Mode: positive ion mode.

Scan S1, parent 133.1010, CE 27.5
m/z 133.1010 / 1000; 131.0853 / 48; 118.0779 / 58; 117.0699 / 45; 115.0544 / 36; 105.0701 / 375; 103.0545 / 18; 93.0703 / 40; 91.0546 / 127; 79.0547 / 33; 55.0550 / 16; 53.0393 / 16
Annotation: Ion formula C10H13+; adduct and structure open. Likely class: Benzene and substituted derivatives.
Assigned peaks: m/z 53.0393 C4H5+ (loss of C6H8); m/z 55.0550 C4H7+ (loss of C6H6); m/z 79.0547 C6H7+ (loss of C4H6); m/z 91.0546 C7H7+ (loss of C3H6); m/z 93.0703 C7H9+ (loss of C3H4); m/z 103.0545 C8H7+ (loss of C2H6); m/z 105.0701 C8H9+ (loss of C2H4); m/z 117.0699 C9H9+ (loss of CH4); m/z 118.0779 C9H10+•; m/z 133.1010 C10H13+ (precursor)

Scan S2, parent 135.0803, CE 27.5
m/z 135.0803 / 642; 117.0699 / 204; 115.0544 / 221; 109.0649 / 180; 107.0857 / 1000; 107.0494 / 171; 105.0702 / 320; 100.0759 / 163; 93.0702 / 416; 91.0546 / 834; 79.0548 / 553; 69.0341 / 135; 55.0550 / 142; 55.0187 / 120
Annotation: Ion formula C9H11O+; adduct and structure open.
Assigned peaks: m/z 55.0187 C3H3O+ (loss of C6H8); m/z 55.0550 C4H7+ (loss of C5H4O); m/z 69.0341 C4H5O+ (loss of C5H6); m/z 79.0548 C6H7+ (loss of C3H4O); m/z 91.0546 C7H7+ (loss of C2H4O); m/z 93.0702 C7H9+ (loss of C2H2O); m/z 105.0702 C8H9+ (loss of CH2O); m/z 107.0494 C7H7O+ (loss of C2H4); m/z 107.0857 C8H11+ (loss of CO); m/z 109.0649 C7H9O+ (loss of C2H2); m/z 117.0699 C9H9+ (loss of H2O); m/z 135.0803 C9H11O+ (precursor)

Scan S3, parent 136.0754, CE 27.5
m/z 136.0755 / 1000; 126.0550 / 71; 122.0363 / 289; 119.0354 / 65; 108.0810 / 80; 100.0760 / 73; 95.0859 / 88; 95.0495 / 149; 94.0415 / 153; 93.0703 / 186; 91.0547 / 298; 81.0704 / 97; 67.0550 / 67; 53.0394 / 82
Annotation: Ion formula C8H10NO+; adduct and structure open.
Assigned peaks: m/z 53.0394 C4H5+ (loss of C4H5NO); m/z 67.0550 C5H7+ (loss of C3H3NO); m/z 81.0704 C6H9+ (loss of C2HNO); m/z 91.0547 C7H7+ (loss of CH3NO); m/z 93.0703 C7H9+ (loss of HNCO); m/z 94.0415 C6H6O+•; m/z 95.0495 C6H7O+ (loss of C2H3N); m/z 108.0810 C7H10N+ (loss of CO); m/z 136.0755 C8H10NO+ (precursor)

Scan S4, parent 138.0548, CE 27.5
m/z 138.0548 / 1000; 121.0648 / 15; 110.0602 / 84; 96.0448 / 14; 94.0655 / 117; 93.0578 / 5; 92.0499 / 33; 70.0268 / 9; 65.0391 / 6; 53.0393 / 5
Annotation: Ion formula C7H8NO2+; adduct and structure open. Likely class: Pyridines and derivatives.
Assigned peaks: m/z 53.0393 C4H5+ (loss of C3H3NO2); m/z 65.0391 C5H5+ (loss of C2H3NO2); m/z 92.0499 C6H6N+ (loss of CH2O2); m/z 94.0655 C6H8N+ (loss of CO2); m/z 96.0448 C5H6NO+ (loss of C2H2O); m/z 110.0602 C6H8NO+ (loss of CO); m/z 138.0548 C7H8NO2+ (precursor)

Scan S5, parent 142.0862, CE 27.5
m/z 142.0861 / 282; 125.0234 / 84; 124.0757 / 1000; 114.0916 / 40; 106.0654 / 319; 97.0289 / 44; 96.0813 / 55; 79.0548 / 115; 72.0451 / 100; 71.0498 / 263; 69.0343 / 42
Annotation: C7H12NO2+; most likely C7H11NO2 as [M+H]+. No structure assigned.
Assigned peaks: m/z 69.0343 C4H5O+ (loss of C3H7NO); m/z 71.0498 C4H7O+ (loss of C3H5NO); m/z 72.0451 C3H6NO+ (loss of C4H6O); m/z 79.0548 C6H7+ (loss of CH5NO2); m/z 96.0813 C6H10N+ (loss of CH2O2); m/z 97.0289 C5H5O2+ (loss of C2H7N); m/z 106.0654 C7H8N+ (loss of 2 H2O); m/z 114.0916 C6H12NO+ (loss of CO); m/z 124.0757 C7H10NO+ (loss of H2O); m/z 142.0861 C7H12NO2+ (precursor)

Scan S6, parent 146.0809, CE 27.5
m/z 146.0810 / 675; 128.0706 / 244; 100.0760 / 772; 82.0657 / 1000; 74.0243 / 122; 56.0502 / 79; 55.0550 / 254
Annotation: C6H12NO3+; most likely C6H11NO3 as [M+H]+. No structure assigned.
Possible structures for C6H11NO3 [M+H]+ (probability): O=C(O)C1CC(O)CCN1: 18%; O=C(O)C1CCC(O)CN1: 10%; something else: 72%
Assigned peaks: m/z 55.0550 C4H7+ (loss of C2H5NO3); m/z 56.0502 C3H6N+ (loss of C3H6O3); m/z 74.0243 C2H4NO2+ (loss of C4H8O); m/z 82.0657 C5H8N+ (loss of CH2O2 + H2O); m/z 100.0760 C5H10NO+ (loss of CH2O2); m/z 128.0706 C6H10NO2+ (loss of H2O); m/z 146.0810 C6H12NO3+ (precursor)

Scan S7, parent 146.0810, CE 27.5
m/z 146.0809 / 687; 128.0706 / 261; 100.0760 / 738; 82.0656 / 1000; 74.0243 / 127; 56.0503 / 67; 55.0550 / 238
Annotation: C6H12NO3+; most likely C6H11NO3 as [M+H]+. No structure assigned. Likely class: Carboxylic acids and derivatives.
Possible structures for C6H11NO3 [M+H]+ (probability): O=C(O)C1CC(O)CCN1: 18%; O=C(O)C1CCC(O)CN1: 10%; something else: 72%
Assigned peaks: m/z 55.0550 C4H7+ (loss of C2H5NO3); m/z 56.0503 C3H6N+ (loss of C3H6O3); m/z 74.0243 C2H4NO2+ (loss of C4H8O); m/z 82.0656 C5H8N+ (loss of CH2O2 + H2O); m/z 100.0760 C5H10NO+ (loss of CH2O2); m/z 128.0706 C6H10NO2+ (loss of H2O); m/z 146.0809 C6H12NO3+ (precursor)

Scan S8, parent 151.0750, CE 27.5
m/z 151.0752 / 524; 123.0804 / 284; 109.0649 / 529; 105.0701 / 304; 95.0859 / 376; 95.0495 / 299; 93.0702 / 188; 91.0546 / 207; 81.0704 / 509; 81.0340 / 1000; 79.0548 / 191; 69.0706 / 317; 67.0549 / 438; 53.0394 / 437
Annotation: Ion formula C9H11O2+; adduct and structure open.
Assigned peaks: m/z 53.0394 C4H5+ (loss of C5H6O2); m/z 67.0549 C5H7+ (loss of C4H4O2); m/z 69.0706 C5H9+ (loss of C4H2O2); m/z 79.0548 C6H7+ (loss of C3H4O2); m/z 81.0340 C5H5O+ (loss of C4H6O); m/z 81.0704 C6H9+ (loss of C3H2O2); m/z 91.0546 C7H7+ (loss of C2H4O2); m/z 93.0702 C7H9+ (loss of C2H2O2); m/z 95.0495 C6H7O+ (loss of C3H4O); m/z 95.0859 C7H11+ (loss of C2O2); m/z 105.0701 C8H9+ (loss of CH2O2); m/z 109.0649 C7H9O+ (loss of C2H2O); m/z 123.0804 C8H11O+ (loss of CO); m/z 151.0752 C9H11O2+ (precursor)

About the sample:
Organism listed for the study: Pithecellobium dulce
Acquired on: Q Exactive
Dataset: Reference metabolome of Pithecellobium dulce, several tissues, redundant spectra removed
